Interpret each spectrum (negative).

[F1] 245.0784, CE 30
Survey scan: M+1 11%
41.999 100 CNO-
43.018 22 C2H3O-
45.035 15 C2H5O-
59.015 13 C2H3O2- (loss of C7H10N2O4)
128.036 22 C5H6NO3- (loss of C4H7NO3)
166.985 23
ID: Ion C9H13N2O6-, likely [M-H]- of C9H14N2O6; structure open. Likely class: Carboxylic acids and derivatives. Retention 3.4 min.
Candidates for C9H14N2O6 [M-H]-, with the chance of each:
CCOC(=O)C(=O)NC(CCC(N)=O)C(=O)O (in silico), p=0.19
other, p=0.81

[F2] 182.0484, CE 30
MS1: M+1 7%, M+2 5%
79.958 100
80.966 29 HO3S- (loss of C5H11NO)
136.992 10 C3H5O4S- (loss of C2H7N)
182.048 8 C5H12NO4S- (precursor)
ID: Ion C5H12NO4S-, likely [M-H]- of C5H13NO4S; structure open. Likely class: Organic sulfonic acids and derivatives. Retention 3.8 min.
Candidates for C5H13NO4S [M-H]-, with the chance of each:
CN(C)C(O)CCS(=O)(=O)O (in silico), p=0.14
other, p=0.86

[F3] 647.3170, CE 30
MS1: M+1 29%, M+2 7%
152.996 1 C3H6O5P-
241.012 1
315.045 2
331.265 2 C22H35O2-
467.254 2 C25H40O6P- (loss of C6H12O6)
647.320 100 C31H52O12P- (precursor)
ID: [M-H]- of LPI 22:4, C31H53O12P (rule-based lipid annotation). Retention 3.9 min.

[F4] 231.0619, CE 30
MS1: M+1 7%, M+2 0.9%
42.000 100 CNO- (loss of C7H11NO5)
43.018 4
45.036 5 C2H5O- (loss of C6H6N2O5)
59.015 8 C2H3O2- (loss of C6H8N2O4)
61.988 11
79.961 6
96.009 4
113.038 9
ID: Ion formula probably C8H11N2O6-. Likely class: Carboxylic acids and derivatives. Retention 3.6 min.

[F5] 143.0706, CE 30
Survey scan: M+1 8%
41.003 8 C2HO- (loss of C5H10O2)
59.014 14 C2H3O2- (loss of C5H8O)
61.021 29
71.050 100 C4H7O- (loss of C3H4O2)
97.066 25 C6H9O- (loss of CH2O2)
ID: The ion is C7H11O3-. Retention 3.2 min.

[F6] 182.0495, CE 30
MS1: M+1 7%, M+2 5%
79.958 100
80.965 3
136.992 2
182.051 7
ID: Ion C5H12NO4S-, likely [M-H]- of C5H13NO4S; structure open. Likely class: Organic sulfonic acids and derivatives. Retention 3.6 min.
Candidates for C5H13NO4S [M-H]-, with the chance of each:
CN(C)C(O)CCS(=O)(=O)O (in silico), p=0.14
other, p=0.86

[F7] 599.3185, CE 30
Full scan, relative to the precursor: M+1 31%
152.995 1 C3H6O5P-
241.013 1
283.261 2 C18H35O2-
315.050 2
419.256 2 C21H40O6P- (loss of C6H12O6)
599.323 100 C27H52O12P- (precursor)
ID: LPI 18:0, C27H53O12P, [M-H]-; lysophosphatidylinositol by its class-specific fragments. Branching and the place of the chain on the backbone are not determined. Retention 3.9 min.

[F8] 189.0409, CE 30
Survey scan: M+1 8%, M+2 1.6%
41.005 6 C2HO- (loss of C5H8O5)
43.020 3
58.006 11
68.998 15 C3HO2- (loss of C4H8O4)
70.005 6
71.015 16 C3H3O2- (loss of C4H6O4)
73.029 14 C3H5O2- (loss of C4H4O4)
86.001 66
96.992 6 C4HO3- (loss of C3H8O3)
98.002 11
99.008 100 C4H3O3- (loss of C3H6O3)
113.996 16
129.020 36 C5H5O4- (loss of C2H4O2)
174.021 6
ID: The ion is C7H9O6-. Retention 3.6 min.

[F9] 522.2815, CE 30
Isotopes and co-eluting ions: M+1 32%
78.959 6 O3P-
152.995 85 C3H6O5P-
435.252 100 C21H40O7P- (loss of C3H5NO2)
522.276 6
ID: Lipid LPS 18:1 (C24H46NO9P, [M-H]-); chains and positions are not fixed. Retention 3.8 min.

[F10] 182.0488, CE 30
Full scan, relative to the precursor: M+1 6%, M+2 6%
79.958 100
80.966 20 HO3S- (loss of C5H11NO)
136.989 9
ID: Ion C5H12NO4S-, likely [M-H]- of C5H13NO4S; structure open. Likely class: Organic sulfonic acids and derivatives. Retention 3.8 min.
Candidates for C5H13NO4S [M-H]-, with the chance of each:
CN(C)C(O)CCS(=O)(=O)O (in silico), p=0.14
other, p=0.86

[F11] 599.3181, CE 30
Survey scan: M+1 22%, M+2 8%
152.993 4
241.014 5
283.265 2 C18H35O2-
315.051 3
465.301 1 C23H46O7P- (loss of C4H6O5)
536.319 2
599.317 100 C27H52O12P- (precursor)
ID: Lipid: LPI 18:0 (C27H53O12P, [M-H]-). Retention 3.8 min.

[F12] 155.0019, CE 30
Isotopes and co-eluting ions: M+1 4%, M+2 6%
59.014 28 C2H3O2- (loss of CH4O3S)
79.958 100
94.981 30 CH3O3S- (loss of C2H4O2)
155.002 4 C3H7O5S- (precursor)
ID: The ion is C3H7O5S-. Likely class: Organic sulfonic acids and derivatives. Retention 3.4 min.

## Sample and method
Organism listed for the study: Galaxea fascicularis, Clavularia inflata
Mass spectrometer: ABI Sciex 6600 TripleTOF
Preparation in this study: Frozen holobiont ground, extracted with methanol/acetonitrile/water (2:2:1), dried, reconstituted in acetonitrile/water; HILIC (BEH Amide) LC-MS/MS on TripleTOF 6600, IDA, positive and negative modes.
Sample metadata: time: 72 h; material: whole coral holobiont; method: HILIC, negative mode; treatment: control (27 °C)
Study: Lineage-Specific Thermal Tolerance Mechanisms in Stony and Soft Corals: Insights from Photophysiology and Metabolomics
